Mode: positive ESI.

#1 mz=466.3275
m/z 155.0098 1 | 294.3148 34 <C20H40N+> | 312.3264 15 <C20H42NO+> | 392.2923 4 <C20H43NO4P+ (loss of C3H6O2)> | 403.3574 1 | 423.2846 2 | 448.3164 14 | 466.3286 100 <C23H49NO6P+ precursor>.
Annotation: Likely formula C23H48NO6P ([M+H]+, ion C23H49NO6P+). Likely class: Glycerophospholipids. Observed at 178 s.

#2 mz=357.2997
m/z 55.0574 6 | 57.0728 5 | 67.0577 13 | 69.0713 8 | 79.0537 7 | 81.0718 14 | 83.0860 9 <C6H11+> | 85.1048 8 | 93.0715 6 | 95.0870 17 | 97.1020 8 <C7H13+> | 121.1006 28 <C9H13+> | 123.1250 5 | 125.0954 7 <C8H13O+> | 135.1204 25 | 149.1306 19 | 151.1539 6 | 163.1538 10 | 165.1661 5 | 171.1397 6 | 177.1635 6 <C13H21+> | 191.1793 8 <C14H23+> | 247.2422 67 <C18H31+> | 265.2521 98 <C18H33O+ (loss of C3H8O3)> | 283.2630 11 <C18H35O2+ (loss of C3H6O2)> | 339.2900 100 <C21H39O3+ (loss of H2O)> | 340.3008 6 | 357.3019 93 <C21H41O4+ precursor>.
Annotation: [M+H]+ of MG 18:1, C21H40O4; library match, given at the level the spectrum supports. The chain is known only by its carbons and double bonds. Observed at 181 s.

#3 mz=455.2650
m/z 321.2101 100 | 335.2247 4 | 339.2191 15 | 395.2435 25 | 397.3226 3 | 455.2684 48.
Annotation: No annotation. Observed at 181 s.

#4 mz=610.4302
m/z 141.0180 2 | 151.0754 43 <C9H11O2+> | 175.0752 4 | 217.0853 2 | 417.3717 96 <C28H49O2+> | 441.3716 6 <C30H49O2+> | 482.3738 15 <C32H50O3+•> | 557.3808 32 | 593.4056 6 <C34H57O8+ (loss of NH3)> | 610.4292 100 <C34H60NO8+ precursor>.
Annotation: Likely formula C34H56O8 ([M+NH4]+, ion C34H60NO8+). Observed at 182 s.
Chance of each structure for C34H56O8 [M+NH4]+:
Cc1c(OC2OC(C(=O)O)C(O)C(O)C2O)cc2c(c1C)OC(C)(CCCC(C)CCCC(C)CCCC(C)C)CC2 (in silico) 0.19
none of these 0.81

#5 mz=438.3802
m/z 59.0616 2 | 59.0673 3 | 89.0609 12 | 133.0867 18 | 149.0228 3 | 169.0274 9 | 177.1078 5 | 195.1214 3 | 232.9776 3 | 239.1479 100 <C10H23O6+> | 256.9634 3 | 261.1448 2 | 379.2775 11 | 403.3431 8 <C23H47O5+ (loss of H2O + NH3)> | 421.2611 3 | 421.2750 6 | 421.3276 2 | 421.3505 42 <C23H49O6+ (loss of NH3)> | 438.3770 74 <C23H52NO6+ precursor>.
Annotation: Likely formula C23H48O6 ([M+NH4]+, ion C23H52NO6+). Likely class: Organooxygen compounds. Observed at 184 s.
Chance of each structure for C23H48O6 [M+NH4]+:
2-[2-[2-[2-(2-tridecoxyethoxy)ethoxy]ethoxy]ethoxy]ethanol, CCCCCCCCCCCCCOCCOCCOCCOCCOCCO 0.20
CCCCCCCCCCCC(C)OCCOCCOCCOCCOCCO (in silico) 0.08
CC(C)CC(C)CCCC(C)CCOCCOCCOCCOCCOCCO 0.03
none of these 0.69

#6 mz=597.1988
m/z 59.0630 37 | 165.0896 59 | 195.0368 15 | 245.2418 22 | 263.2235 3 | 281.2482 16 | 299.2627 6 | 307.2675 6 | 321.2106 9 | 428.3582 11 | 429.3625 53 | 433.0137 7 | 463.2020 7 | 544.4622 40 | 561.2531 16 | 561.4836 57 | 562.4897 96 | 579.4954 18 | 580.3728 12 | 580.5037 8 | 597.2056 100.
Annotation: Not annotated. Observed at 189 s.

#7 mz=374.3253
m/z 55.0571 2 | 67.0557 4 | 69.0721 4 | 81.0723 5 | 83.0874 4 | 93.0697 3 | 95.0858 7 <C7H11+> | 97.1029 4 | 107.0866 3 | 109.1019 5 <C8H13+> | 121.1018 9 <C9H13+> | 123.1168 3 | 135.1162 11 <C10H15+> | 149.1317 6 | 151.1451 3 | 163.1480 4 | 165.1599 3 | 177.1635 3 | 195.1736 2 | 247.2416 33 <C18H31+> | 265.2523 82 <C18H33O+> | 283.2652 11 <C18H35O2+ (loss of C3H9NO2)> | 339.2896 100 <C21H39O3+ (loss of H2O + NH3)> | 357.2990 89 <C21H41O4+ (loss of NH3)> | 374.3242 13 <C21H44NO4+ precursor>.
Annotation: [M+NH4]+ of MG 18:1, C21H40O4. Observed at 191 s.

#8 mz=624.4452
m/z 165.0911 39 <C10H13O2+> | 431.3879 100 <C29H51O2+> | 607.4196 15 <C35H59O8+ (loss of NH3)> | 624.4432 50 <C35H62NO8+ precursor>.
Annotation: Likely formula C35H58O8 ([M+NH4]+, ion C35H62NO8+). Observed at 192 s.
Chance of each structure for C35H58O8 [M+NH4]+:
Cc1c(C)c2c(c(C)c1OC1OC(C(=O)O)C(O)C(O)C1O)CCC(C)(CCCC(C)CCCC(C)CCCC(C)C)O2 (in silico) 0.23
none of these 0.77

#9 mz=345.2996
m/z 57.0717 7 | 67.0570 3 | 71.0873 8 | 81.0700 5 <C6H9+> | 85.1009 4 <C6H13+> | 95.0869 7 <C7H11+> | 97.1051 3 | 109.1028 5 | 123.1193 4 | 235.2420 3 | 253.2517 23 <C17H33O+ (loss of C3H8O3)> | 271.2625 8 <C17H35O2+ (loss of C3H6O2)> | 283.2626 11 <C18H35O2+ (loss of C2H6O2)> | 327.2888 100 <C20H39O3+ (loss of H2O)> | 328.0820 10 | 345.3033 23 <C20H41O4+ precursor>.
Annotation: Ion formula C20H41O4+; adduct and structure open. Observed at 193 s.

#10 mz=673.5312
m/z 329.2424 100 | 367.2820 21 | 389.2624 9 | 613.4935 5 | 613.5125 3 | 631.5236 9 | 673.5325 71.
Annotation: Not annotated. Observed at 200 s.

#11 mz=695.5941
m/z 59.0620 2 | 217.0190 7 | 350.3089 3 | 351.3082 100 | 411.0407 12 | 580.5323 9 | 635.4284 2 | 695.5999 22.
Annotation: Unknown. Observed at 200 s.

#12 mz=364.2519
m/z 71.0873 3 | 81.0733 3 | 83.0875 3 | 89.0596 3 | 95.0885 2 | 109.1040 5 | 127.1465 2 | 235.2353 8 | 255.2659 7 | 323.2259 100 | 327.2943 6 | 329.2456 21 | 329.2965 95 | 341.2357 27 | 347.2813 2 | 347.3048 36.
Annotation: Not annotated. Observed at 201 s.

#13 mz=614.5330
m/z 111.1162 4 | 125.0955 4 | 133.0872 7 | 147.1153 4 | 165.1269 5 <C11H17O+> | 171.1001 5 | 175.1474 5 <C13H19+> | 177.1141 4 | 179.1417 4 | 189.1676 4 | 195.0379 5 | 245.2259 14 <C18H29+> | 263.2354 21 | 281.2497 84 <C18H33O2+> | 299.2586 32 <C18H35O3+> | 317.2689 65 <C18H37O4+> | 329.2413 21 | 330.2451 44 <C21H32NO2+> | 415.2234 5 | 415.2485 14 | 419.3499 11 | 421.4006 6 | 543.4726 4 | 554.2178 22 | 561.4896 47 <C36H65O4+ (loss of 2 H2O + NH3)> | 579.4961 100 <C36H67O5+ (loss of H2O + NH3)> | 597.4628 7 | 597.4982 44.
Annotation: Ion formula C36H72NO6+; adduct and structure open. Observed at 203 s.

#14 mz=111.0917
m/z 54.0371 5 | 56.0533 10 | 68.0514 2 | 69.0634 1 | 70.0672 3 | 81.0465 12 | 83.0617 4 <C4H7N2+ (loss of C2H4)> | 95.0619 11 | 96.0693 39 | 111.0929 100 <C6H11N2+ precursor>.
Annotation: Ion formula C6H11N2+; adduct and structure open. Observed at 214 s.

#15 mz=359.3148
m/z 57.0733 5 | 71.0879 5 | 85.1028 3 | 95.0858 5 <C7H11+> | 109.0998 4 | 123.1183 3 <C9H15+> | 137.1321 2 <C10H17+> | 249.2596 3 <C18H33+> | 267.2685 22 <C18H35O+ (loss of C3H8O3)> | 285.2760 5 | 341.3037 100 <C21H41O3+ (loss of H2O)> | 342.0957 6 | 359.3137 19 <C21H43O4+ precursor>.
Annotation: [M+H]+ of C21H42O4. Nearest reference: MG 18:0; the fit is partial. Observed at 214 s.

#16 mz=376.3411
m/z 57.0729 4 | 71.0868 4 <C5H11+> | 81.0712 2 | 85.1023 3 | 95.0868 4 <C7H11+> | 109.1024 3 | 249.2564 2 | 267.2677 24 <C18H35O+> | 285.2773 5 | 341.3053 100 <C21H41O3+ (loss of H2O + NH3)> | 359.3160 46 <C21H43O4+ (loss of NH3)> | 376.3422 5 <C21H46NO4+ precursor>.
Annotation: Ion formula C21H46NO4+; adduct and structure open. Observed at 220 s.

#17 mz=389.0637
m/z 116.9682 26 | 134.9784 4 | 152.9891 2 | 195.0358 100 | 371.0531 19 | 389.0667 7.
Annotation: Unknown. Observed at 220 s.

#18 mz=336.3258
m/z 55.0575 4 | 67.0555 3 <C5H7+> | 69.0716 5 | 81.0709 5 <C6H9+> | 83.0871 5 | 95.0863 6 <C7H11+> | 97.1020 3 <C7H13+> | 109.1020 5 <C8H13+> | 114.0911 2 | 121.1009 3 <C9H13+> | 123.1170 3 <C9H15+> | 133.1028 3 | 135.1178 4 <C10H15+> | 137.1333 2 | 147.1179 3 <C11H15+> | 149.1325 2 <C11H17+> | 161.1326 2 | 175.1483 2 | 198.1854 2 | 212.2002 2 | 219.2105 2 | 221.2249 2 | 240.2329 3 <C15H30NO+ (loss of C7H12)> | 254.2465 2 | 266.2502 2 | 301.2892 15 <C22H37+ (loss of H2O + NH3)> | 319.3004 57 <C22H39O+ (loss of NH3)> | 336.3265 100 <C22H42NO+ precursor>.
Annotation: Ion formula C22H42NO+; adduct and structure open. Observed at 237 s.

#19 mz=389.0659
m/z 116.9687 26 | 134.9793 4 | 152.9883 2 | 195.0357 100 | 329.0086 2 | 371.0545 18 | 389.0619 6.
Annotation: No confident match or formula. Observed at 248 s.

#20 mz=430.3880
m/z 98.0986 1 | 109.1006 1 | 156.1373 3 | 174.1490 12 <C9H20NO2+> | 297.2787 18 <C19H37O2+> | 395.3475 1 | 412.3623 1 | 412.3811 1 <C25H50NO3+ (loss of H2O)> | 430.3869 100 <C25H52NO4+ precursor>.
Annotation: Likely formula C25H51NO4 ([M+H]+, ion C25H52NO4+). Likely class: Fatty Acyls. Observed at 258 s.
Chance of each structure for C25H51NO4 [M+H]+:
CCCCCCCCCCCCCCCC(=O)OC(C)CN(CC(C)O)CC(C)O (in silico) 0.17
none of these 0.83

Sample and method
Organism or sample type: Homo sapiens
This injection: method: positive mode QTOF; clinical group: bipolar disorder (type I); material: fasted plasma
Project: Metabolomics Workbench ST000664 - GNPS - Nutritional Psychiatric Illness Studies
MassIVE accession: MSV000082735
